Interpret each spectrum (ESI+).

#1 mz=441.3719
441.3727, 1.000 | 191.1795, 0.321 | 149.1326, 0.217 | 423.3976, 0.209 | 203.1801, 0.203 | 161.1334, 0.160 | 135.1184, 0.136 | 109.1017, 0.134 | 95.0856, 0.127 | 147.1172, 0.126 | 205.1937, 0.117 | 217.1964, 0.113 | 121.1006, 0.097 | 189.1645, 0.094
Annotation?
Composition C30H49O2+; not identified further. Class: Prenol lipids. Retention 1160 s.
Peaks: m/z 95.0856 C7H11+; m/z 109.1017 C8H13+; m/z 189.1645 C14H21+; m/z 191.1795 C14H23+; m/z 203.1801 C15H23+; m/z 205.1937 C15H25+; m/z 217.1964 C16H25+; m/z 441.3727 C30H49O2+ precursor

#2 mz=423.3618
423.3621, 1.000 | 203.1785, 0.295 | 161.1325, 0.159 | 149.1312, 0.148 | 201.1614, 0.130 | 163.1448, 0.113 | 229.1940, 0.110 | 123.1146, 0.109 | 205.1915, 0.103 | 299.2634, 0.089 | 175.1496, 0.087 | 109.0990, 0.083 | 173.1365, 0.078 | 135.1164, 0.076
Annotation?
Composition C30H47O+; not identified further. Class: Prenol lipids. Retention 1169 s.
Peaks: m/z 109.0990 C8H13+; m/z 201.1614 C15H21+; m/z 203.1785 C15H23+; m/z 229.1940 C17H25+; m/z 423.3621 C30H47O+ precursor

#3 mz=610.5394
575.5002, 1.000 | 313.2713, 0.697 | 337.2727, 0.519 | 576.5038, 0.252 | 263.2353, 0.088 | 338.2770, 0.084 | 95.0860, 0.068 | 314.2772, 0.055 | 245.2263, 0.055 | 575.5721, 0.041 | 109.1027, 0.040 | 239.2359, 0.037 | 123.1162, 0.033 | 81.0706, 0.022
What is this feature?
Composition C37H72NO5+; not identified further. Class: Glycerolipids. Retention 1174 s.
Peaks: m/z 95.0860 C7H11+; m/z 245.2263 C18H29+; m/z 263.2353 C18H31O+; m/z 313.2713 C19H37O3+; m/z 337.2727 C21H37O3+; m/z 575.5002 C37H67O4+

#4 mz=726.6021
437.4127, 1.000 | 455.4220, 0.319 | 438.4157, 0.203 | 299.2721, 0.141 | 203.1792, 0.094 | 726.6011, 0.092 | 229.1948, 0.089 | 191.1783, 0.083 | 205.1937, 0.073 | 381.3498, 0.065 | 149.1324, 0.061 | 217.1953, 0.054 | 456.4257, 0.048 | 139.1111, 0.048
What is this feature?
Composition C44H81NNaO5+; not identified further. This ion alone may not settle the call. Retention 1177 s.
Peaks: m/z 139.1111 C9H15O+; m/z 203.1792 C15H23+; m/z 217.1953 C16H25+; m/z 726.6011 C44H81NNaO5+ precursor

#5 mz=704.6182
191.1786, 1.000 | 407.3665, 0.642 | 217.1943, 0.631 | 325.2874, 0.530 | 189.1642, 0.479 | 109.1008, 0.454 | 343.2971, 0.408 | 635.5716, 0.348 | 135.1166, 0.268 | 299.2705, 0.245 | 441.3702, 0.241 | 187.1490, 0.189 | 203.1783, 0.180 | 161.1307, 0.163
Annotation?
C44H82NO5+; most likely C44H78O5 as [M+NH4]+. No structure assigned. Retention 1177 s.
Peaks: m/z 109.1008 C8H13+; m/z 187.1490 C14H19+; m/z 189.1642 C14H21+; m/z 191.1786 C14H23+; m/z 203.1783 C15H23+; m/z 217.1943 C16H25+; m/z 299.2705 C22H35+; m/z 325.2874 C24H37+; m/z 343.2971 C24H39O+

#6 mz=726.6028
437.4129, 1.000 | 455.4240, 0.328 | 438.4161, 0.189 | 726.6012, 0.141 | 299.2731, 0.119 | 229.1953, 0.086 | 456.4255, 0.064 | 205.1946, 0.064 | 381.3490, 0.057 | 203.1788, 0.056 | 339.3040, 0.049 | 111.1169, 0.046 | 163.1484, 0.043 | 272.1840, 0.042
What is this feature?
Composition C44H81NNaO5+; not identified further. This ion alone may not settle the call. Retention 1178 s.
Peaks: m/z 111.1169 C8H15+; m/z 229.1953 C17H25+; m/z 726.6012 C44H81NNaO5+ precursor

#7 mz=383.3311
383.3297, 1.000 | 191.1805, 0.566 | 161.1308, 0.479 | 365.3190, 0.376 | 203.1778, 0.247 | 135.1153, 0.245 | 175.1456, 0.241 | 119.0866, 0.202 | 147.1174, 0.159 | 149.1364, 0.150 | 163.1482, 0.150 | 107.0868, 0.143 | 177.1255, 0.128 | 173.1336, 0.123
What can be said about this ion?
Composition C27H43O+; not identified further. Retention 1180 s.
Peaks: m/z 107.0868 C8H11+; m/z 119.0866 C9H11+; m/z 173.1336 C13H17+; m/z 177.1255 C12H17O+; m/z 191.1805 C14H23+; m/z 203.1778 C15H23+; m/z 365.3190 C27H41+; m/z 383.3297 C27H43O+ precursor

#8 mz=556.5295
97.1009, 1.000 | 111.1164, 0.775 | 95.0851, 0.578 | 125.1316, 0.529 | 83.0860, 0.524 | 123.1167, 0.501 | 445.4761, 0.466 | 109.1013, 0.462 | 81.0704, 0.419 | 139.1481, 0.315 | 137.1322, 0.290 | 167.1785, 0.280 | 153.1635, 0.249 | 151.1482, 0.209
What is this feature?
C34H70NO4+; most likely C34H66O4 as [M+NH4]+. No structure assigned. Retention 1180 s.
Peaks: m/z 81.0704 C6H9+; m/z 83.0860 C6H11+; m/z 95.0851 C7H11+; m/z 97.1009 C7H13+; m/z 109.1013 C8H13+; m/z 111.1164 C8H15+; m/z 125.1316 C9H17+; m/z 137.1322 C10H17+; m/z 139.1481 C10H19+; m/z 151.1482 C11H19+; m/z 153.1635 C11H21+; m/z 167.1785 C12H23+; m/z 445.4761 C32H61+

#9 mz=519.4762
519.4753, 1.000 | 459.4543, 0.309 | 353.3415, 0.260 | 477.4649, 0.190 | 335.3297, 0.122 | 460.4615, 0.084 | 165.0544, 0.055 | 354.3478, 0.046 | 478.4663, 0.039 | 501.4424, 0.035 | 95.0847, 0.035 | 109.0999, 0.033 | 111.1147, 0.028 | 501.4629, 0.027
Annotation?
Best formula C34H62O3 as [M+H]+; not identified further. Retention 1182 s.
Peaks: m/z 95.0847 C7H11+; m/z 109.0999 C8H13+; m/z 111.1147 C8H15+; m/z 335.3297 C23H43O+; m/z 353.3415 C23H45O2+; m/z 459.4543 C32H59O+; m/z 477.4649 C32H61O2+; m/z 501.4629 C34H61O2+; m/z 519.4753 C34H63O3+ precursor

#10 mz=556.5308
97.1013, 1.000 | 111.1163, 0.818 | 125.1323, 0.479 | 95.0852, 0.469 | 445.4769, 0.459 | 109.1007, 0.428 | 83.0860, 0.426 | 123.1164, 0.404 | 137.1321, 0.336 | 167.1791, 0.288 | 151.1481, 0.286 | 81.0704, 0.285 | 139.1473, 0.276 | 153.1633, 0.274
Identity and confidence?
C34H70NO4+; most likely C34H66O4 as [M+NH4]+. No structure assigned. Retention 1182 s.
Peaks: m/z 81.0704 C6H9+; m/z 83.0860 C6H11+; m/z 95.0852 C7H11+; m/z 97.1013 C7H13+; m/z 109.1007 C8H13+; m/z 111.1163 C8H15+; m/z 125.1323 C9H17+; m/z 137.1321 C10H17+; m/z 139.1473 C10H19+; m/z 151.1481 C11H19+; m/z 153.1633 C11H21+; m/z 167.1791 C12H23+; m/z 445.4769 C32H61+

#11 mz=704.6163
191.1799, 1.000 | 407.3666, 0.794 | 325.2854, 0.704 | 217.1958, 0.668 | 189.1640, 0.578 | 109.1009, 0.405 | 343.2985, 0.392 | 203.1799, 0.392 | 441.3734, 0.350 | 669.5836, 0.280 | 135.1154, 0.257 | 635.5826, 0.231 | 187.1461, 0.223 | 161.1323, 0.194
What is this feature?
Composition C44H82NO5+; not identified further. Retention 1183 s.
Peaks: m/z 109.1009 C8H13+; m/z 187.1461 C14H19+; m/z 189.1640 C14H21+; m/z 191.1799 C14H23+; m/z 203.1799 C15H23+; m/z 217.1958 C16H25+; m/z 325.2854 C24H37+; m/z 343.2985 C24H39O+; m/z 669.5836 C44H77O4+

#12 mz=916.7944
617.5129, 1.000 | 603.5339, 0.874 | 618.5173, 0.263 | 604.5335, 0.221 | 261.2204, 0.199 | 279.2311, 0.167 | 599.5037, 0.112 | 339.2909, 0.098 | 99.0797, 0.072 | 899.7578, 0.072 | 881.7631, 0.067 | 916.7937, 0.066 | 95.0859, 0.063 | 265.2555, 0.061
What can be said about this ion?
Composition C57H106NO7+; not identified further. Class: Glycerolipids. Retention 1188 s.
Peaks: m/z 95.0859 C7H11+; m/z 99.0797 C6H11O+; m/z 261.2204 C18H29O+; m/z 279.2311 C18H31O2+; m/z 339.2909 C21H39O3+; m/z 599.5037 C39H67O4+; m/z 603.5339 C39H71O4+; m/z 604.5335 C38H70NO4+; m/z 617.5129 C39H69O5+; m/z 881.7631 C57H101O6+; m/z 916.7937 C57H106NO7+ precursor

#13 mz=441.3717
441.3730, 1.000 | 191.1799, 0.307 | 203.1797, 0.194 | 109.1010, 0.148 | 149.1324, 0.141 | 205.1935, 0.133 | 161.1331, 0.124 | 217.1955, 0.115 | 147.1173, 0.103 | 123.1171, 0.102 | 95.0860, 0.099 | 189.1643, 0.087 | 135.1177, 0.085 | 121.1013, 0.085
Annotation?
Composition C30H49O2+; not identified further. Class: Prenol lipids. Retention 1191 s.
Peaks: m/z 95.0860 C7H11+; m/z 109.1010 C8H13+; m/z 189.1643 C14H21+; m/z 191.1799 C14H23+; m/z 203.1797 C15H23+; m/z 205.1935 C15H25+; m/z 217.1955 C16H25+; m/z 441.3730 C30H49O2+ precursor

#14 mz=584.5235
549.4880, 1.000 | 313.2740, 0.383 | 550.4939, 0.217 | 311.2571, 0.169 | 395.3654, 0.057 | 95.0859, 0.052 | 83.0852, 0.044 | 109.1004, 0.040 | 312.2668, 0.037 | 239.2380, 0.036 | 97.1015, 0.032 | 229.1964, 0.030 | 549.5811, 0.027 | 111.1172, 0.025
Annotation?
[M+NH4]+ of DG 16:0_16:1, C35H66O5 (rule-based lipid annotation). Chain lengths come from the fragments; sn-positions and double-bond positions are open. Retention 1191 s.
Peaks: m/z 83.0852 C6H11+; m/z 95.0859 C7H11+; m/z 109.1004 C8H13+; m/z 311.2571 C19H35O3+; m/z 313.2740 C19H37O3+; m/z 549.4880 C35H65O4+

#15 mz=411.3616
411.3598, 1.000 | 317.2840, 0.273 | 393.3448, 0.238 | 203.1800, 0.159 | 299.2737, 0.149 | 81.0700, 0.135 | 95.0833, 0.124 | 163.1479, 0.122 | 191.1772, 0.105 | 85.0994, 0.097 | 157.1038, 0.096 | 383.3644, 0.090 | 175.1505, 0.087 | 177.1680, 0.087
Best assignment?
Composition C29H47O+; not identified further. Retention 1198 s.
Peaks: m/z 81.0700 C6H9+; m/z 85.0994 C6H13+; m/z 191.1772 C14H23+; m/z 203.1800 C15H23+; m/z 299.2737 C22H35+; m/z 317.2840 C22H37O+; m/z 383.3644 C28H47+; m/z 411.3598 C29H47O+ precursor

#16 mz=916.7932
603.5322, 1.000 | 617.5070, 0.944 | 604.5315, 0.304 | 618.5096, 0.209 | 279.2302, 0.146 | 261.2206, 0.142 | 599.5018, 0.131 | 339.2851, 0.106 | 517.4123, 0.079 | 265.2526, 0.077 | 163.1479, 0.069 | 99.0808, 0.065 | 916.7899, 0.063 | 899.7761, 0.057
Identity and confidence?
Composition C57H106NO7+; not identified further. Class: Glycerolipids. Retention 1199 s.
Peaks: m/z 99.0808 C6H11O+; m/z 261.2206 C18H29O+; m/z 265.2526 C18H33O+; m/z 279.2302 C18H31O2+; m/z 339.2851 C21H39O3+; m/z 517.4123 C29H57O7+; m/z 599.5018 C39H67O4+; m/z 603.5322 C39H71O4+; m/z 604.5315 C38H70NO4+; m/z 617.5070 C39H69O5+; m/z 899.7761 C57H103O7+; m/z 916.7899 C57H106NO7+ precursor

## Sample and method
Source given for the study: eudicotyledons
MS platform: Maxis II q-TOF
Preparation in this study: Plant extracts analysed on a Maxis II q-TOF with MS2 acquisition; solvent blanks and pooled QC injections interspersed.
Project: Various plant parts
Tags: Euphorbia, LC-MS
MassIVE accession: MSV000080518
